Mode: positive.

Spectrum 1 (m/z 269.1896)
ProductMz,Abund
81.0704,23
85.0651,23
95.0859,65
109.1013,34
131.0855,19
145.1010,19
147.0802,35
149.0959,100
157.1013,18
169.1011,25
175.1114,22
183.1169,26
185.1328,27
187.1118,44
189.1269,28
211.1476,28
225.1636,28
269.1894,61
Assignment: The ion is C19H25O+. Retention 4.8 min.

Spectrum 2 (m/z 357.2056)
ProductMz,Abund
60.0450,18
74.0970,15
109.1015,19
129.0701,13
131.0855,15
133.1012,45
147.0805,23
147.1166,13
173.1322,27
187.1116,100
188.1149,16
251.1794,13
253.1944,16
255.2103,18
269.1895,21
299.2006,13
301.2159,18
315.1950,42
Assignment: The ion is C22H29O4+. Retention 4.8 min.

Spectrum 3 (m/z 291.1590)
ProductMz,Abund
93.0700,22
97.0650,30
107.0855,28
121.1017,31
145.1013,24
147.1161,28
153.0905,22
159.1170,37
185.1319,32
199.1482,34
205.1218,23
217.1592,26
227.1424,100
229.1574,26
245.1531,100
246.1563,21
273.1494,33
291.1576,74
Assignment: Ion C17H23O4+, likely [M+H]+ of C17H22O4; structure open. Retention 4.6 min.

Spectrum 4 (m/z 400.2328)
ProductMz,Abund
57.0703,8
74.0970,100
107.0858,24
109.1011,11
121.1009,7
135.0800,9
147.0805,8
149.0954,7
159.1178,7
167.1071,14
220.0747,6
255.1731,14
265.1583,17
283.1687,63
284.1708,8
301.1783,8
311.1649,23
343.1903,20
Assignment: The ion is C20H34NO7+. Retention 4.6 min.

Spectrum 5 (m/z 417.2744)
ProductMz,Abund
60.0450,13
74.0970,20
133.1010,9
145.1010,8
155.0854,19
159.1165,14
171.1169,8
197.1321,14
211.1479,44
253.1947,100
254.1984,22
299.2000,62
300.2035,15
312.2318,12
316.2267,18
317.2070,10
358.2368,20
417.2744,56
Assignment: The ion is C24H37N2O4+. This ion alone may not settle the call. Retention 4.6 min.

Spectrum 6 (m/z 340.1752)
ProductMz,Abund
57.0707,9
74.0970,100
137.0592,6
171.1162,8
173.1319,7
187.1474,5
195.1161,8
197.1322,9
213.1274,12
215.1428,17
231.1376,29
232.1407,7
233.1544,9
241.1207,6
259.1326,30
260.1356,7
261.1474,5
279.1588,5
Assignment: The ion is C17H26NO6+. Retention 4.6 min.

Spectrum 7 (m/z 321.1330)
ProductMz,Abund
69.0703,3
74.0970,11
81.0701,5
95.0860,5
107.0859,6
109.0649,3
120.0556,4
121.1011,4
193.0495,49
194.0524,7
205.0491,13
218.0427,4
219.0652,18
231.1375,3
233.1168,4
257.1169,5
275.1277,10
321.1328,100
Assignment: Ion C17H21O6+, likely [M+H]+ of C17H20O6; structure open. Retention 4.7 min.
Chance of each structure for C17H20O6 [M+H]+: COc1cc2c(c3c1CC(C)C(C)(CCC(=O)O)O3)COC2=O: 0.04; mycophenolic acid, COc1c(C)c2c(c(O)c1CC=C(C)CCC(=O)O)C(=O)OC2: 0.03; COC(=O)CCC(C)=CCc1c(O)c(C)c2c(c1O)C(=O)OC2: 0.03; other: 0.90

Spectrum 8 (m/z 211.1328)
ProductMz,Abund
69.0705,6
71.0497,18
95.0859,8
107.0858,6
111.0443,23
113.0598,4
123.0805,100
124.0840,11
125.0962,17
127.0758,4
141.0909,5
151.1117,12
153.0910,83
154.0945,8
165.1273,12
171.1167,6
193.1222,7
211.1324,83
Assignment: The ion is C12H19O3+. Retention 4.6 min.

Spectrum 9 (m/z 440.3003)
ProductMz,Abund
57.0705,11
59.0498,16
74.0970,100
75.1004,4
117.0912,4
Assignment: The ion is C24H42NO6+. Retention 4.7 min.

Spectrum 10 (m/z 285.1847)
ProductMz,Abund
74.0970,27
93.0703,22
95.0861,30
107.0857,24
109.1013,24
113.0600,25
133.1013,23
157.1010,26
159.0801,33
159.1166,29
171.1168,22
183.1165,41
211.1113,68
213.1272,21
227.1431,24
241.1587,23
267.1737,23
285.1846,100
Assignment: The ion is C19H25O2+. Retention 4.9 min.

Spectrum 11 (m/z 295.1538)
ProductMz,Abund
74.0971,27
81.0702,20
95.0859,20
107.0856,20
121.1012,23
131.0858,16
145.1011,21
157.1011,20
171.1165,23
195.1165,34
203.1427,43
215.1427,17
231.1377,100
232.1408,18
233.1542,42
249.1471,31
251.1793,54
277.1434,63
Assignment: The ion is C16H23O5+. This ion alone may not settle the call. Retention 4.5 min.

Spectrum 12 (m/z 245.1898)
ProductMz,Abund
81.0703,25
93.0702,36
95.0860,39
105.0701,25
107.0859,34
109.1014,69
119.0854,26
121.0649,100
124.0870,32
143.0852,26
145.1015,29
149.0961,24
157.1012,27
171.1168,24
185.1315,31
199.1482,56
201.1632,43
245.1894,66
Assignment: The ion is C17H25O+. Retention 4.8 min.

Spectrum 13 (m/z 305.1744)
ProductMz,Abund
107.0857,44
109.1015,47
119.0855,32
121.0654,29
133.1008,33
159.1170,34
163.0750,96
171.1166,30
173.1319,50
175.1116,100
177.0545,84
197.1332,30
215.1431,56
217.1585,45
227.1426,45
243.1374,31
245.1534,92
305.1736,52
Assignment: The ion is C18H25O4+. Retention 4.8 min.

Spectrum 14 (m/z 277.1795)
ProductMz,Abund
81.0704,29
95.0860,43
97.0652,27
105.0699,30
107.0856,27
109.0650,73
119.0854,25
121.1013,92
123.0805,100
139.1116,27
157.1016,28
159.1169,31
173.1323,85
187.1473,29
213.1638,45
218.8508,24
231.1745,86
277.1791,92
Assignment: The ion is C17H25O3+. Retention 4.8 min.

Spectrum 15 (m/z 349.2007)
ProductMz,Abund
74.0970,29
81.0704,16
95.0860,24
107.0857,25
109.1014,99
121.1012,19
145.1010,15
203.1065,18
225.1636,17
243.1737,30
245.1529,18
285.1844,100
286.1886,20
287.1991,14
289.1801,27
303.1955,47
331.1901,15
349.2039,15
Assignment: Ion C20H29O5+, likely [M+H]+ of C20H28O5; structure open. Retention 4.6 min.

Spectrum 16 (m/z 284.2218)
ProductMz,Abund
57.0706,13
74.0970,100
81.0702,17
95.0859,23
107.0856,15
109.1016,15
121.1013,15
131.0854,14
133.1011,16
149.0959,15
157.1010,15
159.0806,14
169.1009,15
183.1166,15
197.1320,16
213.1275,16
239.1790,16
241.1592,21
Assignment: The ion is C16H30NO3+. Retention 4.5 min.

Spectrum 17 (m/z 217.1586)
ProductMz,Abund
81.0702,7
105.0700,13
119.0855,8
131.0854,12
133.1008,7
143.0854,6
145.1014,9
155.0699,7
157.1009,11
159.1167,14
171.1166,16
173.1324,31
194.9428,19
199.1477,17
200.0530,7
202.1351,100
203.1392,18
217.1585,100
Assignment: The ion is C15H21O+. Retention 4.6 min.

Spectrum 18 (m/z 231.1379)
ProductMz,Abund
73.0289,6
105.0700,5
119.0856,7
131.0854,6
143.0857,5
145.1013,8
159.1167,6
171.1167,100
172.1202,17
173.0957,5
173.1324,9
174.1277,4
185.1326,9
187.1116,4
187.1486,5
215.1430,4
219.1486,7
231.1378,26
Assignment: The ion is C15H19O2+. Retention 4.6 min.

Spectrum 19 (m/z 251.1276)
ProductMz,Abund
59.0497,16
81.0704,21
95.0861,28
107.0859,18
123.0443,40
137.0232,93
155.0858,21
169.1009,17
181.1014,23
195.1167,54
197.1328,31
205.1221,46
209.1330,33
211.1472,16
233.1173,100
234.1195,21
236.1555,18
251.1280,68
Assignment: The ion is C14H19O4+. Retention 4.8 min.

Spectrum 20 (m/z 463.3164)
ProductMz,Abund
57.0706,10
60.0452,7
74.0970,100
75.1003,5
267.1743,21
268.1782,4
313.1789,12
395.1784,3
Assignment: No confident match or formula. Retention 4.6 min.

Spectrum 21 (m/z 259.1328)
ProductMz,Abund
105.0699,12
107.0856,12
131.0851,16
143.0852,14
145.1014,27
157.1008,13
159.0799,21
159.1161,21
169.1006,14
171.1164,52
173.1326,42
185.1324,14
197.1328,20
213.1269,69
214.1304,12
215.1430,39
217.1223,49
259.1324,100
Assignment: The ion is C16H19O3+. Retention 4.6 min.

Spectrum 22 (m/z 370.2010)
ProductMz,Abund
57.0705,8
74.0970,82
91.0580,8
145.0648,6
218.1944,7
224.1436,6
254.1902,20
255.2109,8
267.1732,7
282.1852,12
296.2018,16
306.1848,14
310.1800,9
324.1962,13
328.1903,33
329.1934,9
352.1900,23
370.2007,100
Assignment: The ion is C22H28NO4+. Retention 4.7 min.

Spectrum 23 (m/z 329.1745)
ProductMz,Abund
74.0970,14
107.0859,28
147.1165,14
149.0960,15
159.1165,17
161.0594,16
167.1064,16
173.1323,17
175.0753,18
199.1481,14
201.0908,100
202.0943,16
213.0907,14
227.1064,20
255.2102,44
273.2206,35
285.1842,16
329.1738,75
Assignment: The ion is C20H25O4+. Retention 4.8 min.

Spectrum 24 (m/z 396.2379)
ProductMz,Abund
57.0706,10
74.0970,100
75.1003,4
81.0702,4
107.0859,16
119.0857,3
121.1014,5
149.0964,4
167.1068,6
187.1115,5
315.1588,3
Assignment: The ion is C21H34NO6+. Retention 4.6 min.

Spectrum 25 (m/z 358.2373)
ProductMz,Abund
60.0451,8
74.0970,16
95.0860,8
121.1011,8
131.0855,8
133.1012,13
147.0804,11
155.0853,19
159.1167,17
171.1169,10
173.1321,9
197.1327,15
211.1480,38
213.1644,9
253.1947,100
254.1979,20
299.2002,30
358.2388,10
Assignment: Ion C22H32NO3+, likely [M+H]+ of C22H31NO3; structure open. Likely class: Prenol lipids. Retention 4.7 min.
Chance of each structure for C22H31NO3 [M+H]+: CC(=O)NC1CC2C(C)(C(=O)O)CCCC2(C)c2ccc(C(C)C)cc21 (in silico): 0.12; other: 0.88

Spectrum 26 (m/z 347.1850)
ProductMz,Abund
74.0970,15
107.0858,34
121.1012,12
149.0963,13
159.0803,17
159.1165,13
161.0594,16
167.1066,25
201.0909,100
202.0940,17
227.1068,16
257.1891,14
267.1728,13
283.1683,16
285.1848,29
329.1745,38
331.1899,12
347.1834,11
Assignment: The ion is C20H27O5+. Retention 4.7 min.

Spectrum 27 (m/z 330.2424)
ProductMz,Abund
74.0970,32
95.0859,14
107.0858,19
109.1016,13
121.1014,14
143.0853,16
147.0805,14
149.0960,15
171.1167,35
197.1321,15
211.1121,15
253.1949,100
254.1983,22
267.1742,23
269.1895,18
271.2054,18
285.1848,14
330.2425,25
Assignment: The ion is C21H32NO2+. Retention 4.5 min.

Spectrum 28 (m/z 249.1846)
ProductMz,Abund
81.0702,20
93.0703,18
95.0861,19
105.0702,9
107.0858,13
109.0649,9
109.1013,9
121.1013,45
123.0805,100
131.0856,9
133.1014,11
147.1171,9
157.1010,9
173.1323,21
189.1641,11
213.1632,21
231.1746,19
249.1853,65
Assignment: The ion is C16H25O2+. Retention 4.7 min.

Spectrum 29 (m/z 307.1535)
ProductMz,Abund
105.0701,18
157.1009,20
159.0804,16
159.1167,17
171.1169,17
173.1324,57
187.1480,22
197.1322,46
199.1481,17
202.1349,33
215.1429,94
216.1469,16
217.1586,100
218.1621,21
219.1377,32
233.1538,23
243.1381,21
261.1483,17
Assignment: Ion C17H23O5+, likely [M+H]+ of C17H22O5; structure open. Retention 4.7 min.
Chance of each structure for C17H22O5 [M+H]+: Tenulin, CC1CC2OC(=O)C3(C)C2C(OC3(C)O)C2(C)C(=O)C=CC12: 0.24; CC1CCC23C4C(=O)OC2(C1)OC1OC(=O)C4C1(C)C3(C)C: 0.08; CC12C(=O)OC3CC4C(=O)CCCC4C4(CCC1(O)OC4)C32: 0.05; other: 0.63

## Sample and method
Source given for the study: environmental samples
MS platform: Q Exactive HF
Preparation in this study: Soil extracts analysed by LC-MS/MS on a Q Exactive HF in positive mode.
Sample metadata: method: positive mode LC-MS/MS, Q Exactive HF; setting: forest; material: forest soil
Study: Tuebingen Forest Soil Meta-Metabolome
Tags: Soil, Meta-Metabolome
MassIVE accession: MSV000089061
